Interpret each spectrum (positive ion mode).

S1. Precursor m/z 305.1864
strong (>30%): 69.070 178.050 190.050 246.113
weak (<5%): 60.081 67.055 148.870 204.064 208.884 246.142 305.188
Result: Ion formula probably C17H25N2O3+. tR 180 s.
Peak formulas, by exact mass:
305.188 precursor
246.113 C14H16NO3+
190.050 C10H8NO3+
178.050 C9H8NO3+
69.070 C5H9+

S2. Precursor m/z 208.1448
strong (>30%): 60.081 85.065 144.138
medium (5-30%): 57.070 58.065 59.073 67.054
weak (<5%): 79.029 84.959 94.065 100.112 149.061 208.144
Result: Best formula C11H17N3O as [M+H]+; not identified further. tR 162 s.
Peak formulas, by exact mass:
208.144 precursor
94.065 C6H8N+
85.065 C5H9O+
67.054 C5H7+
60.081 C3H10N+
58.065 C3H8N+
57.070 C4H9+

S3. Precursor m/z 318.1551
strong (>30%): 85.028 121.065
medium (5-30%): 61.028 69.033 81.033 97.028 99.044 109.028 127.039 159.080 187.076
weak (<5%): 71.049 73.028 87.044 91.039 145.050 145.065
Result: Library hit: Salidroside; C14H20O7; [M+NH4]+; OCC1OC(OCCc2ccc(O)cc2)C(O)C(O)C1O. The spectrum does not separate it from 2-[4-(2-hydroxyethyl)phenoxy]-6-(hydroxymethyl)oxane-3,4,5-triol (OCCc1ccc(OC2OC(CO)C(O)C(O)C2O)cc1). Compound class: Organic oxygen compounds > Organooxygen compounds. tR 175 s.
Peak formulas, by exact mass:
187.076 C12H11O2+
159.080 C11H11O+
145.065 C10H9O+
145.050 C6H9O4+
127.039 C6H7O3+
121.065 C8H9O+
109.028 C6H5O2+
99.044 C5H7O2+
97.028 C5H5O2+
91.039 C3H7O3+
87.044 C4H7O2+
85.028 C4H5O2+
81.033 C5H5O+
73.028 C3H5O2+
71.049 C4H7O+
69.033 C4H5O+
61.028 C2H5O2+

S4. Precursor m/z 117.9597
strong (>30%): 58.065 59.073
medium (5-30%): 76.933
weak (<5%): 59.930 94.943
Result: Unassigned. tR 156 s.

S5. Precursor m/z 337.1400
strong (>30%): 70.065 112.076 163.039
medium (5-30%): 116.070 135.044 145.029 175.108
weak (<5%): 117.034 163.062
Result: Ion formula probably C16H21N2O6+. Another ion of the same compound would help confirm this. tR 205 s.
Peak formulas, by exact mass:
175.108 C7H15N2O3+
163.039 C9H7O3+
145.029 C9H5O2+
135.044 C8H7O2+
116.070 C5H10NO2+
112.076 C6H10NO+
70.065 C4H8N+

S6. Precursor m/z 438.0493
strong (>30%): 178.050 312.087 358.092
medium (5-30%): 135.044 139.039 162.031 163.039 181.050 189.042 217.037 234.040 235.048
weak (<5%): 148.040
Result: The ion is best explained as C18H16NO10S+. tR 169 s.
Peak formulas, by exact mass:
358.092 C18H16NO7+
312.087 C17H14NO5+
234.040 C11H8NO5+
189.042 C10H7NO3+•
181.050 C9H9O4+
178.050 C9H8NO3+
163.039 C9H7O3+
162.031 C9H6O3+•
139.039 C7H7O3+
135.044 C8H7O2+

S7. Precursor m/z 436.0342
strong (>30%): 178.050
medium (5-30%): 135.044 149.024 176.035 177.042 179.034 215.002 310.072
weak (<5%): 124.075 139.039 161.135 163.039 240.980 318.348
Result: Unknown. tR 186 s.

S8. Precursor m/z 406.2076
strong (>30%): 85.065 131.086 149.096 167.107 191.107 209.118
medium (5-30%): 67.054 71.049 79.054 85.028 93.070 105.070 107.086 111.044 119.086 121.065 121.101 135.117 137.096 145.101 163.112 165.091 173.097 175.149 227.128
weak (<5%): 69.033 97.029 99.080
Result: C18H28O9, [M+NH4]+: 12:4+3O fatty acyl hexoside or an isomer (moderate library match). O=C(O)CC1CCC(=O)C1CC=CCCOC1OC(CO)C(O)C(O)C1O. Belongs to Fatty Acyls. tR 228 s.
Peak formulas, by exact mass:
227.128 C12H19O4+
209.118 C12H17O3+
191.107 C12H15O2+
173.097 C12H13O+
167.107 C10H15O2+
165.091 C10H13O2+
163.112 C11H15O+
149.096 C10H13O+
145.101 C11H13+
137.096 C9H13O+
131.086 C10H11+
121.101 C9H13+
121.065 C8H9O+
119.086 C9H11+
111.044 C6H7O2+
107.086 C8H11+
105.070 C8H9+
99.080 C6H11O+
93.070 C7H9+
85.065 C5H9O+
85.028 C4H5O2+
79.054 C6H7+
71.049 C4H7O+
69.033 C4H5O+
67.054 C5H7+

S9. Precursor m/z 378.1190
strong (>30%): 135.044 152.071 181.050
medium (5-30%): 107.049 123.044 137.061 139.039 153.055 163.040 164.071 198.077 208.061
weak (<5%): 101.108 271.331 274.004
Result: Likely formula C18H19NO8 ([M+H]+, ion C18H20NO8+). Class: Carboxylic acids and derivatives. tR 166 s.
Ranked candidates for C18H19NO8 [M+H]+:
O=C(O)C(Cc1ccc(O)c(O)c1)NC(Cc1ccc(O)c(O)c1)C(=O)O (in silico) 20%
not listed 80%
Peak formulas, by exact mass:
208.061 C10H10NO4+
181.050 C9H9O4+
164.071 C9H10NO2+
153.055 C8H9O3+
152.071 C8H10NO2+
139.039 C7H7O3+
137.061 C8H9O2+
135.044 C8H7O2+
123.044 C7H7O2+
107.049 C7H7O+

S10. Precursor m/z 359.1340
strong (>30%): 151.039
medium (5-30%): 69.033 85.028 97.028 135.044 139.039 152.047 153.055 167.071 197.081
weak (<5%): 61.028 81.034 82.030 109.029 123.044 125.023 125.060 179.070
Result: Likely formula C16H22O9 ([M+H]+, ion C16H23O9+). tR 210 s.
Ranked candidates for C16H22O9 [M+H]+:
sweroside, C=CC1C(OC2OC(CO)C(O)C(O)C2O)OC=C2C(=O)OCCC21 38%
not listed 62%
Peak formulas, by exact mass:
197.081 C10H13O4+
179.070 C10H11O3+
167.071 C9H11O3+
153.055 C8H9O3+
151.039 C8H7O3+
139.039 C7H7O3+
135.044 C8H7O2+
97.028 C5H5O2+
85.028 C4H5O2+
69.033 C4H5O+

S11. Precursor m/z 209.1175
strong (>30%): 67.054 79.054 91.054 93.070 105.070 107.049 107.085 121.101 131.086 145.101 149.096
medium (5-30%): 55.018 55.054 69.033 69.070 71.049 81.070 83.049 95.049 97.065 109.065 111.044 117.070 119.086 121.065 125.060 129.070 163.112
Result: Ion formula C12H17O3+; adduct and structure open. Possibly an in-source product of S8. tR 228 s.
Peak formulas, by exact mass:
163.112 C11H15O+
149.096 C10H13O+
145.101 C11H13+
131.086 C10H11+
129.070 C10H9+
125.060 C7H9O2+
121.101 C9H13+
121.065 C8H9O+
119.086 C9H11+
117.070 C9H9+
111.044 C6H7O2+
109.065 C7H9O+
107.085 C8H11+
107.049 C7H7O+
105.070 C8H9+
97.065 C6H9O+
95.049 C6H7O+
93.070 C7H9+
91.054 C7H7+
83.049 C5H7O+
81.070 C6H9+
79.054 C6H7+
71.049 C4H7O+
69.070 C5H9+
69.033 C4H5O+
67.054 C5H7+
55.054 C4H7+
55.018 C3H3O+

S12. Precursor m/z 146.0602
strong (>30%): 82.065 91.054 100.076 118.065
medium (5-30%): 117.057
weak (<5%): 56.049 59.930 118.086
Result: Ion formula C9H8NO+; adduct and structure open. Possibly formed in the source. tR 172 s.
Peak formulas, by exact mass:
118.065 C8H8N+
117.057 C8H7N+•
91.054 C7H7+

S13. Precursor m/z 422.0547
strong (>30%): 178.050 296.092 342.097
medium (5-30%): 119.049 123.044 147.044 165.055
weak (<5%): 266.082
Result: Ion formula C18H16NO9S+; adduct and structure open. Class: Carboxylic acids and derivatives. tR 179 s.
Peak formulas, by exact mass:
342.097 C18H16NO6+
296.092 C17H14NO4+
178.050 C9H8NO3+
165.055 C9H9O3+
147.044 C9H7O2+
123.044 C7H7O2+
119.049 C8H7O+

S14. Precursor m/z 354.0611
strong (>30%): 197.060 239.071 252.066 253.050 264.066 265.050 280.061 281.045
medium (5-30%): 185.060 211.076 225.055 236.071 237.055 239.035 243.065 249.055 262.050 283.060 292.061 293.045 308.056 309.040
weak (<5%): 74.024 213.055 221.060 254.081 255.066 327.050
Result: Ion formula C18H12NO7+; adduct and structure open. tR 218 s.
Peak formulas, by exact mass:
327.050 C17H11O7+
309.040 C17H9O6+
308.056 C17H10NO5+
293.045 C17H9O5+
292.061 C17H10NO4+
283.060 C16H11O5+
281.045 C16H9O5+
280.061 C16H10NO4+
265.050 C16H9O4+
264.066 C16H10NO3+
253.050 C15H9O4+
252.066 C15H10NO3+
249.055 C16H9O3+
239.071 C15H11O3+
237.055 C15H9O3+
236.071 C15H10NO2+
225.055 C14H9O3+
197.060 C13H9O2+
185.060 C12H9O2+

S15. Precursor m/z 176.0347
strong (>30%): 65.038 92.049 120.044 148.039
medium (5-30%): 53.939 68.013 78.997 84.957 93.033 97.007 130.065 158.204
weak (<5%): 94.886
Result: Likely formula C9H5NO3 ([M+H]+, ion C9H6NO3+). tR 157 s.
Peak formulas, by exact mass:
148.039 C8H6NO2+
120.044 C7H6NO+
93.033 C6H5O+
92.049 C6H6N+
68.013 C3H2NO+

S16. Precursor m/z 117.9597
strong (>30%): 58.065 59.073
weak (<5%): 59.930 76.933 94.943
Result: Unassigned. tR 190 s.

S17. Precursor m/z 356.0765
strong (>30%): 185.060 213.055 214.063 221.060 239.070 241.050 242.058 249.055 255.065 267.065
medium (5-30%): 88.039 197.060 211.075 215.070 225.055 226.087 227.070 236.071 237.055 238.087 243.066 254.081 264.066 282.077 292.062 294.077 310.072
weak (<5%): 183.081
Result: Likely formula C18H13NO7 ([M+H]+, ion C18H14NO7+). tR 191 s.
Peak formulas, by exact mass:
310.072 C17H12NO5+
282.077 C16H12NO4+
267.065 C16H11O4+
264.066 C16H10NO3+
255.065 C15H11O4+
254.081 C15H12NO3+
249.055 C16H9O3+
243.066 C14H11O4+
242.058 C14H10O4+•
241.050 C14H9O4+
239.070 C15H11O3+
237.055 C15H9O3+
236.071 C15H10NO2+
227.070 C14H11O3+
226.087 C14H12NO2+
225.055 C14H9O3+
221.060 C15H9O2+
215.070 C13H11O3+
214.063 C13H10O3+•
213.055 C13H9O3+
211.075 C14H11O2+
197.060 C13H9O2+
185.060 C12H9O2+
183.081 C13H11O+
88.039 C3H6NO2+

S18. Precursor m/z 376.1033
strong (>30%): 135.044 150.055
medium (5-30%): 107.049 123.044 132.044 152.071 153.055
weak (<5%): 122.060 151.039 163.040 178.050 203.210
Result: Level 4: C18H18NO8+. tR 165 s.
Peak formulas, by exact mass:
178.050 C9H8NO3+
153.055 C8H9O3+
152.071 C8H10NO2+
151.039 C8H7O3+
150.055 C8H8NO2+
135.044 C8H7O2+
123.044 C7H7O2+
107.049 C7H7O+

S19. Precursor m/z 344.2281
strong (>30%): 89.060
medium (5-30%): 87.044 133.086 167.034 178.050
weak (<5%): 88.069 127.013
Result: heptaethylene glycol, OCCOCCOCCOCCOCCOCCOCCO; C14H30O8, [M+NH4]+. No standard was run. tR 214 s.
Ranked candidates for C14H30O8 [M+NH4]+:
heptaethylene glycol, OCCOCCOCCOCCOCCOCCOCCO 96%
not listed 4%
Peak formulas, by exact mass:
133.086 C6H13O3+ (piece *CCOCCOCCO)
89.060 C4H9O2+ (piece *CCOCCO)
87.044 C4H7O2+

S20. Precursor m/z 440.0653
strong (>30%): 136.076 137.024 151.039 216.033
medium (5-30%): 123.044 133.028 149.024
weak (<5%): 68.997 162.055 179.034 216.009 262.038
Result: Ion formula probably C18H18NO10S+. Another ion of the same compound would help confirm this. tR 174 s.
Peak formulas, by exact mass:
216.033 C8H10NO4S+
179.034 C9H7O4+
151.039 C8H7O3+
149.024 C8H5O3+
137.024 C7H5O3+
136.076 C8H10NO+
133.028 C8H5O2+
123.044 C7H7O2+

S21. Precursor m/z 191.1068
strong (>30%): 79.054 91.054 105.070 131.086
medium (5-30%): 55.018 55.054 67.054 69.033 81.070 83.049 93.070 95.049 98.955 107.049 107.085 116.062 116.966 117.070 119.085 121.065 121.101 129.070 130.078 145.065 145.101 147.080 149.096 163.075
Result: Ion formula C12H15O2+; adduct and structure open. Possibly formed in the source. tR 229 s.
Peak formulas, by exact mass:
163.075 C10H11O2+
149.096 C10H13O+
147.080 C10H11O+
145.101 C11H13+
145.065 C10H9O+
131.086 C10H11+
129.070 C10H9+
121.101 C9H13+
121.065 C8H9O+
119.085 C9H11+
117.070 C9H9+
107.085 C8H11+
107.049 C7H7O+
105.070 C8H9+
95.049 C6H7O+
93.070 C7H9+
91.054 C7H7+
83.049 C5H7O+
81.070 C6H9+
79.054 C6H7+
69.033 C4H5O+
67.054 C5H7+
55.054 C4H7+
55.018 C3H3O+

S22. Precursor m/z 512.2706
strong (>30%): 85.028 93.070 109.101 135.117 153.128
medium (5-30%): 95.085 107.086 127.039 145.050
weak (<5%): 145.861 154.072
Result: Likely formula C22H38O12 ([M+NH4]+, ion C22H42NO12+). Class: Prenol lipids. tR 207 s.
Peak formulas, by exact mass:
153.128 C10H17O+
145.050 C6H9O4+
135.117 C10H15+
127.039 C6H7O3+
109.101 C8H13+
107.086 C8H11+
95.085 C7H11+
93.070 C7H9+
85.028 C4H5O2+

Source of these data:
Species: Piper
MS platform: Orbitrap ID-X
Preparation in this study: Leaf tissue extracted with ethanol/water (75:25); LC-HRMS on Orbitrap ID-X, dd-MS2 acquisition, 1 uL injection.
Material: leaf
Extract: ethanol/water 75:25
Method: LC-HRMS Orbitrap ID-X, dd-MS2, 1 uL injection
Project: Piper Plants LC-HRMS Screening
Accession: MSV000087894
